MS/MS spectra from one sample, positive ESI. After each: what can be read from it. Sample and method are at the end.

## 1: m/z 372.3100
55.0549 117 C4H7+
57.0706 219 C4H9+
67.0548 232 C5H7+
69.0705 172 C5H9+
71.0861 183 C5H11+
74.0243 253 C2H4NO2+
81.0705 304 C6H9+
83.0859 134 C6H11+
86.0968 203 C5H12N+
88.0397 478 C3H6NO2+
95.0859 339 C7H11+
109.1017 151 C8H13+
116.0344 154 C4H6NO3+
134.0448 999 C4H8NO4+
184.0732 174
263.2365 183 C18H31O+
283.2618 187 C18H35O2+ (C3H7NO2 lost)
355.2839 210 C21H39O4+ (NH3 lost)
Call: Ion formula C21H42NO4+; adduct and structure open. Elutes at 7.3 min.

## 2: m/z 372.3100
55.0550 342 C4H7+
57.0706 425 C4H9+
67.0548 889 C5H7+
69.0704 526 C5H9+
71.0862 274 C5H11+
81.0704 999 C6H9+
83.0860 375 C6H11+
86.0969 645
88.0397 290
95.0860 947 C7H11+
109.1014 552 C8H13+
134.0448 548
184.0737 470
245.0692 503
245.2260 367 C18H29+
263.2369 563 C18H31O+
283.2628 568 C18H35O2+ (C3H7NO2 lost)
355.2837 665 C21H39O4+ (NH3 lost)
Call: Level 4: C21H42NO4+. Elutes at 7.3 min.

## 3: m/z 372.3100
57.0706 282 C4H9+
67.0549 207 C5H7+
69.0704 118 C5H9+
71.0860 188 C5H11+
74.0243 252 C2H4NO2+
81.0704 256 C6H9+
83.0859 135 C6H11+
85.1015 111 C6H13+
86.0970 223 C5H12N+
88.0397 546 C3H6NO2+
95.0860 257 C7H11+
109.1015 127 C8H13+
116.0342 156 C4H6NO3+
124.9997 117
134.0449 999 C4H8NO4+
184.0734 252
283.2614 201 C18H35O2+ (C3H7NO2 lost)
355.2841 166 C21H39O4+ (NH3 lost)
Call: Ion formula C21H42NO4+; adduct and structure open. Class: Carboxylic acids and derivatives. Elutes at 7.3 min.

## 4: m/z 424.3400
55.0550 53 C4H7+
57.0343 28
57.0706 18
60.0815 147 C3H10N+
67.0549 33
69.0705 79 C5H9+
81.0704 41 C6H9+
83.0860 39
85.0289 999 C4H5O2+
86.0968 59 C5H12N+
95.0858 36
97.1014 19
104.1072 15
124.9998 44
144.1016 29
184.0732 165
351.1844 17
424.3418 642 C25H46NO4+ precursor
Call: Ion formula C25H46NO4+; adduct and structure open. Class: Fatty Acyls. Elutes at 6.4 min.

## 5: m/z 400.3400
57.0342 20
57.0706 25
60.0815 109 C3H10N+
71.0863 11
81.0703 12
85.0289 999 C4H5O2+
86.0968 17
95.0858 11
137.0454 12
144.1020 17
184.0732 43
341.2679 41 C20H37O4+ (C3H9N lost)
400.3419 510 C23H46NO4+ precursor
Call: Ion formula C23H46NO4+; adduct and structure open. Class: Fatty Acyls. Elutes at 6.6 min.

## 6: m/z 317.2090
57.0706 224 C4H9+
67.0549 392 C5H7+
69.0704 230 C5H9+
79.0547 242 C6H7+
81.0704 417 C6H9+
91.0547 999 C7H7+
93.0703 383 C7H9+
95.0859 358 C7H11+
105.0702 735 C8H9+
117.0697 374 C9H9+
119.0862 360 C9H11+
131.0858 474 C10H11+
133.1012 239 C10H13+
145.1013 418 C11H13+
147.1165 236 C11H15+
183.1170 254 C14H15+
267.2094 394
285.2207 659
Call: Ion formula probably C20H29O3+. Elutes at 7.9 min.

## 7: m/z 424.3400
55.0550 64 C4H7+
57.0341 36 C3H5O+
57.0705 31 C4H9+
60.0815 156 C3H10N+
67.0548 45 C5H7+
69.0705 82 C5H9+
81.0704 68 C6H9+
83.0860 38 C6H11+
85.0289 999 C4H5O2+
86.0968 130
93.0702 26 C7H9+
95.0858 54 C7H11+
97.1014 29 C7H13+
104.1071 23
124.9998 82
144.1018 32 C7H14NO2+
184.0734 306
424.3416 634 C25H46NO4+ precursor
Call: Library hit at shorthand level: CAR 18:2 | C25H45NO4 | [M+H]+. The chain is known only by its carbons and double bonds. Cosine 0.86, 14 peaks. Elutes at 6.4 min.

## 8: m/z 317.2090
67.0548 446 C5H7+
69.0704 286 C5H9+
79.0548 368 C6H7+
81.0704 578 C6H9+
91.0547 999 C7H7+
93.0703 355 C7H9+
95.0860 357 C7H11+
105.0701 943 C8H9+
117.0698 547 C9H9+
119.0857 420 C9H11+
129.0699 311 C10H9+
131.0855 779 C10H11+
133.1010 380 C10H13+
145.1012 489 C11H13+
169.1013 320 C13H13+
183.1171 319 C14H15+
267.2101 289
285.2216 715
Call: Ion formula probably C20H29O3+. Elutes at 7.8 min.

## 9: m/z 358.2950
57.0706 170 C4H9+
67.0548 92 C5H7+
71.0862 152 C5H11+
81.0704 97 C6H9+
86.0968 201 C5H12N+
95.0859 126 C7H11+
98.0968 999 C6H12N+
102.0554 178 C4H8NO2+
106.0500 52 C3H8NO3+
116.1071 720 C6H14NO+
125.0000 91
134.1175 862 C6H16NO2+
184.0731 261
265.2709 44
283.2635 53 C18H35O2+ (C2H5NO2 lost)
340.2840 112 C20H38NO3+ (H2O lost)
340.3209 595
342.1964 105
Call: Ion formula C20H40NO4+; adduct and structure open. Elutes at 7.6 min.

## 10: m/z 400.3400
57.0706 28
58.0660 20
60.0815 104 C3H10N+
71.0861 19
81.0703 21
84.0810 18
85.0288 999 C4H5O2+
86.0969 149 C5H12N+
95.0860 36
104.1073 22
125.0002 34
137.0457 28
144.1014 18
184.0737 296
296.2935 29
297.2989 76
310.3123 19
400.3425 484 C23H46NO4+ precursor
Call: Ion formula C23H46NO4+; adduct and structure open. Class: Fatty Acyls. Elutes at 6.6 min.

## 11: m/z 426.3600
55.0550 21
57.0344 25
57.0706 25
60.0815 144 C3H10N+
67.0549 27
69.0705 26
81.0704 29
83.0860 20
85.0289 999 C4H5O2+
86.0969 140 C5H12N+
95.0859 27
104.1074 23
125.0000 77
137.0457 43
144.1016 29
184.0733 340
367.2849 26
426.3576 585 C25H48NO4+ precursor
Call: Fragments are those of a acylcarnitine. Mass fits CAR 18:1, C25H47NO4, as [M+H]+. Elutes at 6.8 min.

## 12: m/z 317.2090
67.0549 601 C5H7+
79.0549 353 C6H7+
81.0704 465 C6H9+
91.0545 999 C7H7+
93.0702 325 C7H9+
95.0857 379 C7H11+
105.0702 930 C8H9+
117.0700 581 C9H9+
119.0855 539 C9H11+
129.0699 360 C10H9+
131.0857 924 C10H11+
132.9957 290
133.1013 337 C10H13+
145.1015 590 C11H13+
157.1010 280 C12H13+
183.1163 322 C14H15+
267.2106 410
285.2209 444
Call: Ion formula probably C20H29O3+. Elutes at 7.8 min.

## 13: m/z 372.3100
55.0550 287 C4H7+
57.0706 334 C4H9+
67.0549 302 C5H7+
69.0705 450 C5H9+
71.0862 126 C5H11+
81.0704 453 C6H9+
83.0860 389 C6H11+
85.1017 470 C6H13+
86.0969 110
93.0703 125 C7H9+
95.0859 472 C7H11+
97.1015 390 C7H13+
109.1015 194 C8H13+
111.1171 157 C8H15+
113.0964 264 C7H13O+
263.2366 128 C18H31O+
299.2579 518 C18H35O3+ (C3H7NO lost)
355.2842 999 C21H39O4+ (NH3 lost)
Call: Ion formula C21H42NO4+; adduct and structure open. Elutes at 7.1 min.

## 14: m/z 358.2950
55.0550 305 C4H7+
67.0548 633 C5H7+
69.0704 443 C5H9+
79.0548 552 C6H7+
81.0340 347 C5H5O+
81.0704 999 C6H9+
91.0546 380 C7H7+
93.0703 599 C7H9+
95.0859 457 C7H11+
99.0808 394 C6H11O+
105.0701 305 C8H9+
107.0860 386 C8H11+
109.0651 445 C7H9O+
121.1011 416 C9H13+
123.0804 343 C8H11O+
131.0854 286 C10H11+
184.0731 316
340.2844 687 C20H38NO3+ (H2O lost)
Call: Level 4: C20H40NO4+. Elutes at 6.3 min.

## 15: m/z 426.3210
57.0343 37
57.0706 62 C4H9+
60.0815 162 C3H10N+
67.0550 49 C5H7+
71.0736 37
71.0861 56 C5H11+
81.0705 43 C6H9+
85.0289 690 C4H5O2+
86.0969 391 C5H12N+
95.0862 37
98.9845 34
104.1074 74 C5H14NO+
124.9999 240
130.0651 58 C9H8N+
137.0456 77 C4H9O5+
158.0599 80 C10H8NO+
184.0734 999
185.0770 47
Call: acylcarnitine; CAR 17:2;O; C24H43NO5; [M+H]+. Elutes at 6.8 min.

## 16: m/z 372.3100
55.0550 90
57.0706 208 C4H9+
60.0451 542 C2H6NO+
67.0549 103 C5H7+
69.0706 121
71.0862 128 C5H11+
81.0704 150 C6H9+
86.0969 79
88.0398 151 C3H6NO2+
95.0860 143 C7H11+
98.0968 107
106.0502 999 C3H8NO3+
109.1015 41 C8H13+
116.1071 47
134.1177 46
184.0735 186
283.2637 183
356.2131 47
Call: Formula C21H41NO4, ion [M+H]+. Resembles Ser-C18:0 (CCCCCCCCCCCCCCCCCC(=O)NC(CO)C(=O)O) but not peak for peak; possibly an isomer. The spectrum does not place double bonds or branches. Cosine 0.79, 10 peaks. Elutes at 7.9 min.

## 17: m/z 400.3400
57.0705 75 C4H9+
60.0815 149 C3H10N+
69.0705 31
71.0862 50 C5H11+
81.0702 41 C6H9+
85.0288 999 C4H5O2+
86.0969 201 C5H12N+
95.0860 43 C7H11+
124.9998 157
137.0456 100
184.0732 506
185.0764 36
283.2632 83 C18H35O2+
310.3091 50 C20H40NO+ (C3H6O3 lost)
339.3448 48
341.2702 54 C20H37O4+ (C3H9N lost)
355.3386 53
400.3418 599 C23H46NO4+ precursor
Call: Fragments are those of a acylcarnitine. Mass fits CAR 16:0, C23H45NO4, as [M+H]+. The spectrum gives chain length, not branching or attachment site. Elutes at 6.7 min.

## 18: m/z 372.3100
55.0549 41 C4H7+
57.0706 162 C4H9+
67.0548 62 C5H7+
69.0704 58 C5H9+
71.0861 103 C5H11+
81.0702 66 C6H9+
83.0858 36
85.1014 38
86.0967 69 C5H12N+
95.0859 94 C7H11+
124.9997 39
132.9955 31
155.0162 25
176.9850 25
184.0733 193
271.0998 32
283.2628 999 C18H35O2+ (C3H7NO2 lost)
311.3125 27
Call: Ion formula C21H42NO4+; adduct and structure open. Elutes at 6.7 min.

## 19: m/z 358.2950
55.0550 272 C4H7+
67.0548 561 C5H7+
69.0705 373 C5H9+
71.0498 225 C4H7O+
79.0548 568 C6H7+
81.0340 323 C5H5O+
81.0704 999 C6H9+
91.0546 330 C7H7+
93.0703 518 C7H9+
95.0859 399 C7H11+
99.0808 330 C6H11O+
105.0702 282 C8H9+
107.0858 356 C8H11+
109.0650 340 C7H9O+
121.1013 407 C9H13+
123.0805 330 C8H11O+
131.0856 249 C10H11+
340.2844 507 C20H38NO3+ (H2O lost)
Call: Ion formula C20H40NO4+; adduct and structure open. Elutes at 6.3 min.

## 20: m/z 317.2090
67.0549 561 C5H7+
79.0547 280 C6H7+
81.0703 478 C6H9+
91.0546 999 C7H7+
93.0703 371 C7H9+
95.0859 341 C7H11+
105.0702 717 C8H9+
117.0701 587 C9H9+
119.0856 489 C9H11+
129.0702 428 C10H9+
131.0855 884 C10H11+
141.0698 287 C11H9+
145.1011 479 C11H13+
159.1170 292 C12H15+
169.1013 490 C13H13+
183.1169 351 C14H15+
267.2107 461
285.2209 708
Call: Ion formula probably C20H29O3+. Elutes at 7.7 min.

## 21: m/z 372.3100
55.0550 26
57.0706 157 C4H9+
67.0549 53 C5H7+
69.0705 38
71.0861 89 C5H11+
73.0290 28
81.0704 61 C6H9+
83.0860 33
85.1015 33
86.0969 76 C5H12N+
95.0859 68 C7H11+
97.1015 17
104.1072 17
109.1015 24
125.0003 46
184.0733 187
283.2628 999 C18H35O2+ (C3H7NO2 lost)
Call: Ion formula C21H42NO4+; adduct and structure open. Elutes at 6.7 min.

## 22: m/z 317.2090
55.0549 300 C4H7+
67.0549 391 C5H7+
81.0703 504 C6H9+
91.0546 999 C7H7+
93.0702 287 C7H9+
95.0858 326 C7H11+
105.0702 638 C8H9+
117.0700 625 C9H9+
119.0861 512 C9H11+
129.0702 450 C10H9+
131.0856 632 C10H11+
141.0696 295 C11H9+
145.1010 472 C11H13+
159.1165 320 C12H15+
169.1014 268 C13H13+
183.1168 316 C14H15+
267.2099 309
285.2209 527
Call: Ion formula probably C20H29O3+. Elutes at 7.7 min.

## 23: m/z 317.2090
55.0550 293 C4H7+
67.0549 517 C5H7+
79.0548 364 C6H7+
81.0702 507 C6H9+
91.0546 999 C7H7+
93.0702 503 C7H9+
105.0702 766 C8H9+
117.0700 619 C9H9+
119.0856 580 C9H11+
129.0700 362 C10H9+
131.0856 654 C10H11+
133.1012 284 C10H13+
141.0699 350 C11H9+
145.1013 363 C11H13+
169.1011 316 C13H13+
183.1168 256 C14H15+
267.2101 324
285.2219 735
Call: Ion formula probably C20H29O3+. Elutes at 7.7 min.

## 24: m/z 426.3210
55.0550 26
57.0342 26
57.0706 26
60.0815 131 C3H10N+
67.0549 20
69.0706 22
71.0861 12
81.0703 17
83.0860 17
85.0289 999 C4H5O2+
86.0969 72 C5H12N+
95.0860 20
104.1074 20
125.0000 44
137.0458 27
144.1020 25
184.0733 177
367.2842 18
Call: Level 3: CAR 17:2;O | C24H43NO5 | [M+H]+. Elutes at 6.7 min.

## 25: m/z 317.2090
55.0550 214 C4H7+
67.0549 376 C5H7+
79.0547 297 C6H7+
81.0703 375 C6H9+
91.0546 999 C7H7+
93.0704 249 C7H9+
95.0859 329 C7H11+
105.0701 701 C8H9+
117.0700 411 C9H9+
119.0856 409 C9H11+
129.0697 205 C10H9+
131.0855 467 C10H11+
133.1012 281 C10H13+
141.0697 245 C11H9+
145.1008 326 C11H13+
183.1167 250 C14H15+
267.2107 352
285.2213 471
Call: Ion formula probably C20H29O3+. Elutes at 7.9 min.

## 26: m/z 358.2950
55.0550 42 C4H7+
60.0815 55 C3H10N+
67.0549 49 C5H7+
69.0704 48 C5H9+
81.0704 49 C6H9+
83.0858 41 C6H11+
85.0289 999 C4H5O2+
86.0969 181 C5H12N+
91.0545 50 C7H7+
93.0702 49 C7H9+
95.0859 46 C7H11+
105.0698 45 C8H9+
124.9997 43
137.0459 63
184.0733 281
299.2227 43 C17H31O4+ (C3H9N lost)
342.1960 191
358.2944 576 C20H40NO4+ precursor
Call: Lipid: CAR 13:0 (C20H39NO4, [M+H]+). Elutes at 5.9 min.

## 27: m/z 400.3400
57.0343 20
57.0706 38
60.0815 112 C3H10N+
67.0549 20
71.0862 30
81.0704 18
85.0289 999 C4H5O2+
86.0969 82 C5H12N+
95.0862 18
125.0001 52
137.0458 47
144.1021 25
184.0733 205
310.3107 17
339.3431 26
341.2685 43 C20H37O4+ (C3H9N lost)
355.3400 16
400.3421 492 C23H46NO4+ precursor
Call: Lipid: CAR 16:0 (C23H45NO4, [M+H]+). Elutes at 6.6 min.

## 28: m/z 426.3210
55.0551 20
57.0343 22
57.0706 20
60.0815 121 C3H10N+
67.0547 18
69.0705 26
71.0863 14
81.0703 25
83.0860 16
85.0289 999 C4H5O2+
86.0969 77 C5H12N+
95.0860 21
104.1074 15
124.9999 44
137.0458 30
144.1017 31
184.0733 182
367.2863 24
Call: Level 3: CAR 17:2;O | C24H43NO5 | [M+H]+. Elutes at 6.7 min.

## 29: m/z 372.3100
55.0549 352 C4H7+
57.0706 427 C4H9+
67.0549 490 C5H7+
69.0705 583 C5H9+
71.0863 218 C5H11+
81.0704 604 C6H9+
83.0861 414 C6H11+
85.1017 434 C6H13+
86.0968 195
95.0859 619 C7H11+
97.1015 404 C7H13+
109.1014 235 C8H13+
113.0964 257 C7H13O+
184.0732 286
263.2360 206 C18H31O+
283.2626 257 C18H35O2+ (C3H7NO2 lost)
299.2578 481 C18H35O3+ (C3H7NO lost)
355.2841 999 C21H39O4+ (NH3 lost)
Call: Ion formula C21H42NO4+; adduct and structure open. Elutes at 7.1 min.

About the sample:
Organism: Papio
MS platform: Q Exactive
Preparation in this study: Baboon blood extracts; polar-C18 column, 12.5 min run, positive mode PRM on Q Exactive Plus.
Run details: material: blood; method: polar-C18, positive PRM, Q Exactive Plus
Title: Massive UTEP BB Pos PRM 04192019
